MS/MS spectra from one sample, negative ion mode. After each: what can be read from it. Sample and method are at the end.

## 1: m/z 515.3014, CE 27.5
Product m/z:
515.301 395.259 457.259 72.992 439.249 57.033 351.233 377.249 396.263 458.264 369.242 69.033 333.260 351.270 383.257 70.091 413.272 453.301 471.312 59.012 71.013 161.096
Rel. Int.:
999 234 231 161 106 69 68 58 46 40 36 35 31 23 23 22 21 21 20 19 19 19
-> C30H43O7-; most likely C30H44O7 as [M-H]-. No structure assigned. (p = 0.99).
Assigned peaks: 515.301 = C30H43O7- precursor; 471.312 = C29H43O5- loss of CO2; 457.259 = C27H37O6- loss of C3H6O; 453.301 = C29H41O4- loss of CH2O3; 439.249 = C27H35O5- loss of C3H8O2; 395.259 = C26H35O3- loss of C4H8O4; 377.249 = C26H33O2- loss of C4H10O5; 351.270 = C25H35O- loss of C5H8O6; 351.233 = C24H31O2- loss of C6H12O5; 333.260 = C25H33- loss of C5H10O7

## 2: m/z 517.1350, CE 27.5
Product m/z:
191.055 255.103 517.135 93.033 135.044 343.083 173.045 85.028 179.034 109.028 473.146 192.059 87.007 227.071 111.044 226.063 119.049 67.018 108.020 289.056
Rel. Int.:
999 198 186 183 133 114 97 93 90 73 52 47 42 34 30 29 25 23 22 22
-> C25H25O12-; most likely C25H26O12 as [M-H]-. No structure assigned. (p = 0.98).
Assigned peaks: 517.135 = C25H25O12- precursor; 473.146 = C24H25O10- loss of CO2; 343.083 = C18H15O7- loss of C7H10O5; 255.103 = C16H15O3-; 191.055 = C7H11O6-; 179.034 = C9H7O4-; 173.045 = C7H9O5-
Structure candidates for C25H26O12 [M-H]-, most likely first: O=C(O)C1C(c2ccc(O)cc2)C(C(=O)OC2CC(O)(C(=O)O)CC(O)C2O)C1c1ccc(O)c(O)c1 (in silico), p=11%; O=C(C=Cc1ccc(O)c(O)c1)OC1C(O)CC(O)(C(=O)O)CC1OC(O)C=Cc1ccc(O)c(O)c1, p=5%; not listed, p=84%

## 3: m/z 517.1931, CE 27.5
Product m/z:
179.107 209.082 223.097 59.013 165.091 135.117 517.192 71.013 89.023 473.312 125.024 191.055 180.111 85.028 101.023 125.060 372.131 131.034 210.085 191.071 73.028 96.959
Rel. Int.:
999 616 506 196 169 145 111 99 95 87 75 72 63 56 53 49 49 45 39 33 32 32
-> C23H33O13-; most likely C23H34O13 as [M-H]-. No structure assigned. (p = 0.93).
Assigned peaks: 517.192 = C23H33O13- precursor; 223.097 = C12H15O4-; 209.082 = C11H13O4-; 179.107 = C11H15O2-; 165.091 = C10H13O2-; 135.117 = C10H15-; 131.034 = C5H7O4-; 125.060 = C7H9O2-; 125.024 = C6H5O3-; 101.023 = C4H5O3-

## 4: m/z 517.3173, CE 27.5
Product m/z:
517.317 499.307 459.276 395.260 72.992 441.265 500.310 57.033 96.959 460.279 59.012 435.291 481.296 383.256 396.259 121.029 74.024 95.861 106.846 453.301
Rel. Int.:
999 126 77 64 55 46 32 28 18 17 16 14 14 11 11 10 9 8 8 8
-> C30H45O7-; most likely C30H46O7 as [M-H]-. No structure assigned. (p = 0.97).
Assigned peaks: 517.317 = C30H45O7- precursor; 499.307 = C30H43O6- loss of H2O; 481.296 = C30H41O5- loss of 2 H2O; 459.276 = C27H39O6- loss of C3H6O; 453.301 = C29H41O4- loss of CH2O2 + H2O; 441.265 = C27H37O5- loss of C3H8O2; 435.291 = C29H39O3- loss of CH6O4; 395.260 = C26H35O3- loss of C4H10O4

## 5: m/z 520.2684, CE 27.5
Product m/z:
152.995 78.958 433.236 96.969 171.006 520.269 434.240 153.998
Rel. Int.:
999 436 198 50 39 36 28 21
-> C24H43NO9P-; most likely C24H44NO9P as [M-H]-. No structure assigned. (p = 1.00).
Assigned peaks: 520.269 = C24H43NO9P- precursor; 433.236 = C21H38O7P- loss of C3H5NO2; 152.995 = C3H6O5P-

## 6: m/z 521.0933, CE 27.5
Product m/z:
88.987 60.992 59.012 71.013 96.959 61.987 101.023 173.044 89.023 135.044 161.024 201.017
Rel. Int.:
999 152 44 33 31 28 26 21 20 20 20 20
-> No confident match or formula.

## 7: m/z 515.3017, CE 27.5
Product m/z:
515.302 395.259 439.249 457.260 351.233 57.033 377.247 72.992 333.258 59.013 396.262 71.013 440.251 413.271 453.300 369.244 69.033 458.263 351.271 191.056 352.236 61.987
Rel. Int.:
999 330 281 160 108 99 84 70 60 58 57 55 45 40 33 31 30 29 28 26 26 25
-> C30H43O7-; most likely C30H44O7 as [M-H]-. No structure assigned. (p = 0.99).
Assigned peaks: 515.302 = C30H43O7- precursor; 457.260 = C27H37O6- loss of C3H6O; 453.300 = C29H41O4- loss of CH2O3; 439.249 = C27H35O5- loss of C3H8O2; 395.259 = C26H35O3- loss of C4H8O4; 377.247 = C26H33O2- loss of C4H10O5; 369.244 = C24H33O3- loss of C6H10O4; 351.271 = C25H35O- loss of C5H8O6; 351.233 = C24H31O2- loss of C6H12O5; 333.258 = C25H33- loss of C5H10O7; 191.056 = C7H11O6-

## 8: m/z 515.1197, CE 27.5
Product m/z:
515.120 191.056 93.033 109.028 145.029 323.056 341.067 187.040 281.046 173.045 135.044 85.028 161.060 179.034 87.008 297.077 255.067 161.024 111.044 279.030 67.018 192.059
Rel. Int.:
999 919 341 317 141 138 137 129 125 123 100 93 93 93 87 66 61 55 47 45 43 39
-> C25H23O12-; most likely C25H24O12 as [M-H]-. No structure assigned. (p = 1.00).
Assigned peaks: 515.120 = C25H23O12- precursor; 341.067 = C18H13O7- loss of C7H10O5; 323.056 = C18H11O6- loss of C7H12O6; 297.077 = C17H13O5-; 281.046 = C16H9O5-; 255.067 = C15H11O4-; 191.056 = C7H11O6-; 187.040 = C11H7O3-; 179.034 = C9H7O4-; 173.045 = C7H9O5-; 161.060 = C10H9O2-; 161.024 = C9H5O3-; 145.029 = C9H5O2-; 135.044 = C8H7O2-

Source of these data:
Source given for the study: Kadsura longipedunculata
Instrument: Q Exactive
Dataset: Reference metabolome of Kadsura longipedunculata, several tissues, redundant spectra removed
